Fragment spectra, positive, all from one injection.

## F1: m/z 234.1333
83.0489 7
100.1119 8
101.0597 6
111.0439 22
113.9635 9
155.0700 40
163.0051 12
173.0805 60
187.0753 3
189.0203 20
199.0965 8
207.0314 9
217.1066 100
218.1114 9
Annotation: Fragment formulas: 217.1066 C10H17O5+, 173.0805 C8H13O4+, 155.0700 C8H11O3+, 111.0439 C6H7O2+. The ion is C10H20NO5+. (p = 1.00). Retention time: 361 s.

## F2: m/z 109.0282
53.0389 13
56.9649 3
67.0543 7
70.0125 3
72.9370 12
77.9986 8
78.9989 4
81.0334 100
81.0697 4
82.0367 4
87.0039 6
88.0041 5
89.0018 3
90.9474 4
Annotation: Fragments: 81.0334 C5H5O+, 53.0389 C4H5+. The ion is C6H5O2+. Possibly formed in the source. (p = 1.00). Retention time: 362 s.

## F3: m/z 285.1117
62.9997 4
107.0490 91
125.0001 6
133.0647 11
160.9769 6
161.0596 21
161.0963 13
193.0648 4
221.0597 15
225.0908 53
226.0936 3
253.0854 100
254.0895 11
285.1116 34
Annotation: The ion is C17H17O4+. (p = 1.00). Retention time: 362 s.

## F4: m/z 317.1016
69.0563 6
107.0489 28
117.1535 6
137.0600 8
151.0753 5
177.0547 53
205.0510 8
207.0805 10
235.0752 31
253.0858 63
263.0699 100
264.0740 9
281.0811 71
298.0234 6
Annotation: Main product ions: 281.0811 C17H13O4+, 263.0699 C17H11O3+. Likely formula C17H16O6 ([M+H]+, ion C17H17O6+). (p = 0.83). Retention time: 365 s.

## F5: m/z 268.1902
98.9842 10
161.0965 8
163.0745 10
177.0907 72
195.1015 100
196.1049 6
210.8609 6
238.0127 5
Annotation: The ion is C15H26NO3+. (p = 0.99). Retention time: 367 s.

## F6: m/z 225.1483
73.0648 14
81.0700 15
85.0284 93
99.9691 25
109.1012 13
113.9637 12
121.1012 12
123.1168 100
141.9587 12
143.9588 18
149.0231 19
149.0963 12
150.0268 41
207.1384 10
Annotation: The ion is C13H21O3+. (p = 0.99). Retention time: 368 s.
Structure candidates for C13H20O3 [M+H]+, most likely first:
  CC(=O)CC(=O)C1=C(C)CC(O)CC1(C)C (18%)
  something else (82%)

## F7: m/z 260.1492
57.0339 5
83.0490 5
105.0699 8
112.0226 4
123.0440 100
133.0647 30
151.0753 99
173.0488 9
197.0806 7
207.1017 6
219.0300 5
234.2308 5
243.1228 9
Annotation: Likely formula C12H18O5 ([M+NH4]+, ion C12H22NO5+). (p = 0.99). Retention time: 369 s.
Structure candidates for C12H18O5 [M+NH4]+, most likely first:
  OCCCc1ccc(OC(CO)CO)c(O)c1 (in silico) (10%)
  something else (90%)

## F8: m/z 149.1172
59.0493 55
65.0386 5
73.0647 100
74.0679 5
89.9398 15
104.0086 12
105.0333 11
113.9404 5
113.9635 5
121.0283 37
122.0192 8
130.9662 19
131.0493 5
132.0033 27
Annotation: Likely formula C7H16O3 ([M+H]+, ion C7H17O3+). Likely class: Organooxygen compounds. (p = 0.98). Retention time: 369 s.

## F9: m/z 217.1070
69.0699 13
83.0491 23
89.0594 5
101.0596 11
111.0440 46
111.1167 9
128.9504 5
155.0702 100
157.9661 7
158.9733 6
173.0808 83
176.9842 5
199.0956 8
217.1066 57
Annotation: Peaks explained: 173.0808 C8H13O4+, 155.0702 C8H11O3+, 111.0440 C6H7O2+, 101.0596 C5H9O2+, 83.0491 C5H7O+, 69.0699 C5H9+. The ion is C10H17O5+. (p = 0.99). Retention time: 370 s.

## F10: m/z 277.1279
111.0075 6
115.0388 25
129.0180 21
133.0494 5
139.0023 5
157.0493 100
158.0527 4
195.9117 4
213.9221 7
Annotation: Fragments: 157.0493 C7H9O4+, 129.0180 C5H5O4+, 115.0388 C5H7O3+, 111.0075 C5H3O3+. Level 2: Triethyl citrate | C12H20O7 | [M+H]+ | CCOC(=O)CC(O)(CC(=O)OCC)C(=O)OCC. (Organic acids and derivatives > Carboxylic acids and derivatives). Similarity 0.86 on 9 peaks. Retention time: 371 s.

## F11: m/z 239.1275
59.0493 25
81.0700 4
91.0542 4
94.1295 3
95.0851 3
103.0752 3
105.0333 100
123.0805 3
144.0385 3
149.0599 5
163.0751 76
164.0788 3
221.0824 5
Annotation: Likely formula C13H18O4 ([M+H]+, ion C13H19O4+). (p = 0.98). Retention time: 372 s.
Structure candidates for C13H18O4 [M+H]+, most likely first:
  2-[2-(2-methoxyethoxy)ethoxy]-1-phenylethanone, COCCOCCOCC(=O)c1ccccc1 (14%)
  1-(2-hydroxypropoxy)propan-2-yl benzoate, CC(O)COCC(C)OC(=O)c1ccccc1 (9%)
  something else (77%)

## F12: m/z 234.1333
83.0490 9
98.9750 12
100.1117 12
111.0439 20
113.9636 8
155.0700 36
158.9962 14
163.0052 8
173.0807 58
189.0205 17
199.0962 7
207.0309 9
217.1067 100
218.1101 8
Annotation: Peaks explained: 217.1067 C10H17O5+, 173.0807 C8H13O4+, 155.0700 C8H11O3+, 111.0439 C6H7O2+. The ion is C10H20NO5+. (p = 1.00). Retention time: 372 s.

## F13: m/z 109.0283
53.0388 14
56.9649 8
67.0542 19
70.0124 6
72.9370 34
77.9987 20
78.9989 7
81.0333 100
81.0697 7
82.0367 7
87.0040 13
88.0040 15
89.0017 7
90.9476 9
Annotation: Fragment formulas: 81.0333 C5H5O+, 53.0388 C4H5+. The ion is C6H5O2+. (p = 0.98). Retention time: 373 s.
Structure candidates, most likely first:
  1,4-benzoquinone, O=C1C=CC(=O)C=C1 as [M+H]+ (23%)
  1,2-Benzoquinone, O=C1C=CC=CC1=O as [M+H]+ (18%)
  5-Hydroxymethyl-2-furancarboxaldehyde, O=Cc1ccc(CO)o1 as [M+H-H2O]+ (10%)
  Pyrogallol, Oc1cccc(O)c1O as [M+H-H2O]+ (5%)
  Hydroxyquinol, Oc1ccc(O)c(O)c1 as [M+H-H2O]+ (3%)
  something else (41%)

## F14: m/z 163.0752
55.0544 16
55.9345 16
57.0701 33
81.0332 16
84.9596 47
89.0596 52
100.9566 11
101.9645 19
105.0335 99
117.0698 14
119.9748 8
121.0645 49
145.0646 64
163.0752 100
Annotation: The ion is C10H11O2+. Possibly formed in the source. (p = 1.00). Retention time: 376 s.

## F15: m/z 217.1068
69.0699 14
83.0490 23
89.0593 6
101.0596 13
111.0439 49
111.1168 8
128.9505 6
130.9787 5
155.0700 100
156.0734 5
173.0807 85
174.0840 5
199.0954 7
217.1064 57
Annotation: The ion is C10H17O5+. (p = 0.99). Retention time: 380 s.

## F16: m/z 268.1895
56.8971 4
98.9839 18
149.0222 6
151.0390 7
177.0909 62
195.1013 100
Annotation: The ion is C15H26NO3+. (p = 0.99). Retention time: 380 s.

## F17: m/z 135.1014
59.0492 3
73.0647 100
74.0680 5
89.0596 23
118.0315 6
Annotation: The ion is C6H15O3+. Likely class: Organooxygen compounds. (p = 1.00). Retention time: 381 s.

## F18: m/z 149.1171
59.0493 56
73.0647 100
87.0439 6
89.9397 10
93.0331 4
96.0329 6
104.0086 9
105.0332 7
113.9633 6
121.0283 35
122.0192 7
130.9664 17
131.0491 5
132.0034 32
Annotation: Likely formula C7H16O3 ([M+H]+, ion C7H17O3+). Likely class: Organooxygen compounds. (p = 0.98). Retention time: 381 s.

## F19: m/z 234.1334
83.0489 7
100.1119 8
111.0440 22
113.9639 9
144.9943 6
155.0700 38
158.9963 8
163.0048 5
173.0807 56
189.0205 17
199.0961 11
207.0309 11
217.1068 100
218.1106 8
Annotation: The ion is C10H20NO5+. (p = 1.00). Retention time: 383 s.

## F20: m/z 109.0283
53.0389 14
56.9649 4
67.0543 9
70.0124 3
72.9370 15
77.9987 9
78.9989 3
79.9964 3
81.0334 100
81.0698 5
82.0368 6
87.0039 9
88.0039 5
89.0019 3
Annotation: Peaks explained: 81.0334 C5H5O+, 53.0389 C4H5+. The ion is C6H5O2+. Possibly formed in the source. (p = 0.98). Retention time: 383 s.

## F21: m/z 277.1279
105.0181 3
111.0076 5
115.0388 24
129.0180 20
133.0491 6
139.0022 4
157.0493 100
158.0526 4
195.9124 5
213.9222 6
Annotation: C12H20O7, seen as [M+H]+. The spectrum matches Triethyl citrate, CCOC(=O)CC(O)(CC(=O)OCC)C(=O)OCC (MSI level 2). Class: Organic acids and derivatives / Carboxylic acids and derivatives. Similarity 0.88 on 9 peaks. Retention time: 384 s.

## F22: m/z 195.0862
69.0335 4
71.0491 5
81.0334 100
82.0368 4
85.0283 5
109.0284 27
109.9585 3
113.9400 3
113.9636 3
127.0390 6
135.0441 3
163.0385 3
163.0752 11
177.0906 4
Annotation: [M+H]+ of C7H14O6. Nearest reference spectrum Quebrachitol, COC1C(O)C(O)C(O)C(O)C1O; the fit is partial, so an isomer is as likely. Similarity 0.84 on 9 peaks. Retention time: 386 s.

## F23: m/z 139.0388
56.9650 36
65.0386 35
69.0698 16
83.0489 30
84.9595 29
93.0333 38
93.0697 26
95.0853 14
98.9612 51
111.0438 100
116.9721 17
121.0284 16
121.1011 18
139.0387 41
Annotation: Fragments: 111.0438 C6H7O2+, 93.0333 C6H5O+. The ion is C7H7O3+. (p = 1.00). Retention time: 387 s.

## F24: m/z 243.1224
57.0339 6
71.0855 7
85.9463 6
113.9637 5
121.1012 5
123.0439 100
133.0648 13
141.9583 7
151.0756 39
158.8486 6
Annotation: Main product ions: 151.0756 C9H11O2+, 133.0648 C9H9O+, 123.0439 C7H7O2+, 121.1012 C9H13+, 71.0855 C5H11+, 57.0339 C3H5O+. Likely formula C12H18O5 ([M+H]+, ion C12H19O5+). (p = 0.96). Retention time: 388 s.

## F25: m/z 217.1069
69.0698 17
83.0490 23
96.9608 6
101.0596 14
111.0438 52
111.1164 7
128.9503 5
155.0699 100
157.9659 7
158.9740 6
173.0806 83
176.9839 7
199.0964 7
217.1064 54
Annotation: The ion is C10H17O5+. (p = 0.99). Retention time: 390 s.

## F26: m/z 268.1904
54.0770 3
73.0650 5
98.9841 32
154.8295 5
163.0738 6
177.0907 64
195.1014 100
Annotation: Fragments: 195.1014 C11H15O3+, 73.0650 C4H9O+. The ion is C15H26NO3+. (p = 0.99). Retention time: 393 s.

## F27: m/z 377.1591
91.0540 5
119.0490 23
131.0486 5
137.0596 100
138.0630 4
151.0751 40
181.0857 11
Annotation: The ion is C20H25O7+. (p = 1.00). Retention time: 393 s.

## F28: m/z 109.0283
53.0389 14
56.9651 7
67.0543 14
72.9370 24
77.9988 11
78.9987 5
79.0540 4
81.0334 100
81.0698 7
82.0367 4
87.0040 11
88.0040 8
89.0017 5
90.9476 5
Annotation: The ion is C6H5O2+. Possibly formed in the source. (p = 1.00). Retention time: 394 s.

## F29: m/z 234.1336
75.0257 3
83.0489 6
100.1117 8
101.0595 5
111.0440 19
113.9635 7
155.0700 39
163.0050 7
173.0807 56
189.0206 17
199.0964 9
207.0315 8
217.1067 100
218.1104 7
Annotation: The ion is C10H20NO5+. (p = 1.00). Retention time: 394 s.

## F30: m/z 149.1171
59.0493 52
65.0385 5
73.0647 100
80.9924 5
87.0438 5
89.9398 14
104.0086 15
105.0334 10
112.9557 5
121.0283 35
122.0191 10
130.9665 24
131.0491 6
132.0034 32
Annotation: Peaks explained: 87.0438 C4H7O2+, 73.0647 C4H9O+, 59.0493 C3H7O+. Likely formula C7H16O3 ([M+H]+, ion C7H17O3+). Likely class: Organooxygen compounds. (p = 0.98). Retention time: 394 s.

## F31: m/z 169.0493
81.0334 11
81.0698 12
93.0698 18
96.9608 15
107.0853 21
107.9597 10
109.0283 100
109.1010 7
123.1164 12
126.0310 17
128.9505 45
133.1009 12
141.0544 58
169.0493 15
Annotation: Assigned ions: 141.0544 C7H9O3+, 109.0283 C6H5O2+, 81.0698 C6H9+, 81.0334 C5H5O+. Likely formula C8H8O4 ([M+H]+, ion C8H9O4+). (p = 0.99). Retention time: 395 s.
Structure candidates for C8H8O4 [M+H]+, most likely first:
  2,6-Dimethoxyquinone, COC1=CC(=O)C=C(OC)C1=O (16%)
  2,5-Dimethoxy-1,4-benzoquinone, COC1=CC(=O)C(OC)=CC1=O (10%)
  4,5-dimethoxycyclohexa-3,5-diene-1,2-dione, COC1=CC(=O)C(=O)C=C1OC (4%)
  3,5-dimethoxycyclohexa-3,5-diene-1,2-dione, COC1=CC(=O)C(=O)C(OC)=C1 (4%)
  something else (66%)

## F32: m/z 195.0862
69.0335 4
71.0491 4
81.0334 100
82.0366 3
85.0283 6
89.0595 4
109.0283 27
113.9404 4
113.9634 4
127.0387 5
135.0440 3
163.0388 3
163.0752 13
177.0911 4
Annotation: Level 3: C7H14O6 | [M+H]+ | Quebrachitol or isomer | COC1C(O)C(O)C(O)C(O)C1O. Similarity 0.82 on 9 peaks. Retention time: 396 s.

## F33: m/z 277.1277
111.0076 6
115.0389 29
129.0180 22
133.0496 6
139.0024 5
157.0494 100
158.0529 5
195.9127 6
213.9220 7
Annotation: Neutral formula C12H20O7 ([M+H]+); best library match Triethyl citrate, SMILES CCOC(=O)CC(O)(CC(=O)OCC)C(=O)OCC. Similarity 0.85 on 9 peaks. Retention time: 400 s.

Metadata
Listed for the study as a whole: Aspergillaceae sp., Meruliaceae sp.
MS platform: Q Exactive Plus
Preparation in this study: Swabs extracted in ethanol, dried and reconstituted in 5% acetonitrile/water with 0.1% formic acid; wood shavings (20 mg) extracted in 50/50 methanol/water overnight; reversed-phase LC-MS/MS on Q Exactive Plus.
Run details: extract: 50/50 methanol/water; material: unwetted wood shavings
Title: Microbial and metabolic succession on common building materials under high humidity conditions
Keywords: metabolomics, built environment, wood
Accession: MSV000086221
